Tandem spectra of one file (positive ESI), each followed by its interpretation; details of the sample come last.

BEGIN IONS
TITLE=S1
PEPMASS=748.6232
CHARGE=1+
124.9998 11 C2H6O4P+
137.1293 11
147.0497 11
177.9781 11
184.0710 100
186.0811 10
196.8705 10
268.2686 11
292.9074 12
310.3092 12 C20H40NO+
321.3062 11
450.2924 10 C22H45NO6P+
495.2853 10
548.8188 10
569.2424 10
577.5182 16
605.5490 31 C39H73O4+
607.5630 11 C39H75O4+
END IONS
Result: Lipid: PC O-34:0 (C42H86NO7P, [M+H]+). RT = 482 s

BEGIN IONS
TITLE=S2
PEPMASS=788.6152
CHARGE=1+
125.0021 8
135.0007 8
184.0723 100
185.0763 7
337.2640 6
352.2816 11 C21H38NO3+
354.8318 6
366.7331 8
520.7377 6
579.2825 7
581.2986 6
605.5518 13 C39H73O4+
605.8379 6
606.5503 13
607.5617 9 C39H75O4+
616.9268 6
648.6002 9 C38H83NO4P+
700.6763 7
END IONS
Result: Lipid: PC 36:1 (C44H86NO8P, [M+H]+). RT = 475 s

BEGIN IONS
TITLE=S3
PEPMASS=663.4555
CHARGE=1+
383.1405 9 C22H24O4P+
439.2033 26 C26H32O4P+
440.2035 3
495.2657 100 C30H40O4P+
496.2696 30
497.2678 11
551.3296 66 C34H48O4P+
552.3316 28
553.3356 7
607.3919 40 C38H56O4P+ (loss of C4H8)
608.3953 12
609.4083 5
663.4550 13 C42H64O4P+ (precursor)
END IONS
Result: [M+H]+ of Tris(2,4-di-tert-butylphenyl)phosphate (C42H63O4P); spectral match. CC(C)(C)c1ccc(OP(=O)(Oc2ccc(C(C)(C)C)cc2C(C)(C)C)Oc2ccc(C(C)(C)C)cc2C(C)(C)C)c(C(C)(C)C)c1. Compound class: Organic acids and derivatives / Organic phosphoric acids and derivatives. RT = 777 s

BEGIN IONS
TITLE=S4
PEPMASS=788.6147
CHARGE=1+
84.0449 6 C4H6NO+
86.0949 6 C5H12N+
95.0836 5
105.9664 6
111.1170 7 C8H15+
123.1179 7
184.0724 100
184.1168 6
185.0751 10
186.0811 7
224.0284 7
233.0286 6
265.2492 9
325.0947 6
341.3040 6 C21H41O3+
603.5300 5 C39H71O4+
605.5531 31 C39H73O4+
786.5945 6
END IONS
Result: Lipid: PC 36:1 (C44H86NO8P, [M+H]+). RT = 474 s

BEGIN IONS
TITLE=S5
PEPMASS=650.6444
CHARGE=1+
46.9653 6
81.0664 3
124.1191 4
133.0858 3
184.2057 3
235.0935 3
252.2674 10 C17H34N+
263.8071 4
264.2683 100 C18H34N+
265.2704 23
265.3021 4
282.2787 27 C18H36NO+
292.2989 6 C20H38N+
363.1633 3
368.3899 6 C24H50NO+
602.6288 4
609.2813 4
632.6279 6 C42H82NO2+ (loss of H2O)
END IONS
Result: Lipid: Cer 18:1;O2/24:0 (C42H83NO3, [M+H]+). RT = 631 s

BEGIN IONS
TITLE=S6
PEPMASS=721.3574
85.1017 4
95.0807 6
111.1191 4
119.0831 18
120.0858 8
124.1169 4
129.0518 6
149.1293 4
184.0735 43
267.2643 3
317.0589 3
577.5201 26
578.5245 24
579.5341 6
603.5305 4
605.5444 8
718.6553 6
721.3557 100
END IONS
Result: Not annotated. RT = 584 s

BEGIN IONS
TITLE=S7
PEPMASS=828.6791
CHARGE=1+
86.0892 5
165.1101 5 C7H17O4+
168.0402 5 C4H11NO4P+
184.0715 100
185.0768 12
215.1266 7 C11H19O4+
224.0222 5
264.2656 5 C18H34N+
319.9641 6
515.8406 5
538.4964 5
564.6347 4
630.6154 7 C42H80NO2+
645.7350 6
687.6266 5 C45H83O4+
689.6272 5
728.7778 6
810.6745 9 C48H93NO6P+ (loss of H2O)
END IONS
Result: ether phosphatidylcholine; PC O-40:2; C48H94NO7P; [M+H]+. Only the total of carbons and double bonds is known. RT = 525 s

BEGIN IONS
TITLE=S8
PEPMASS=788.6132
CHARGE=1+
158.9085 9
166.9312 9
184.0731 100
263.2387 9
267.8354 8
270.9644 10
286.9430 8
315.0579 7
328.8865 8
394.8915 7
400.9189 8
430.7044 7
437.1685 10
447.1001 8
603.1634 10
605.5497 19 C39H73O4+
631.2180 8
689.6409 7
END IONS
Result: phosphatidylcholine; PC 36:1; C44H86NO8P; [M+H]+. Only the total of carbons and double bonds is known. RT = 445 s

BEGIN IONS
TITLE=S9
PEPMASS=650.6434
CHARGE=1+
47.9858 9
103.8691 8
135.1140 8
141.0684 8
222.1461 7
233.0347 9
252.2665 15 C17H34N+
264.2677 100 C18H34N+
264.3339 7
265.2697 18
274.1025 7
282.2771 29 C18H36NO+
283.2869 12
284.2847 8
293.1698 8
347.7937 8
614.6234 11 C42H80NO+ (loss of 2 H2O)
647.6404 10
END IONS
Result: Cer 18:1;O2/24:0, C42H83NO3, [M+H]+; ceramide by its class-specific fragments. Double-bond positions are not determined. RT = 600 s

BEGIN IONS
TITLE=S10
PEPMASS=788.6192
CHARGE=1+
87.0401 13
124.0872 13
176.0660 17
184.0333 16
184.0718 100
217.1376 15
261.1664 13
263.1201 15
264.2725 16
341.3068 14
368.7806 14
462.0837 14
471.4205 13
508.2797 14
559.5286 20 C34H71O5+
745.9067 14
786.6014 14
788.6163 21 C44H87NO8P+ (precursor)
END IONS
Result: phosphatidylcholine; PC 36:1; C44H86NO8P; [M+H]+. RT = 644 s

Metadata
Instrument: maXis
Run type: blank
Study: 3D WinCF Tubes
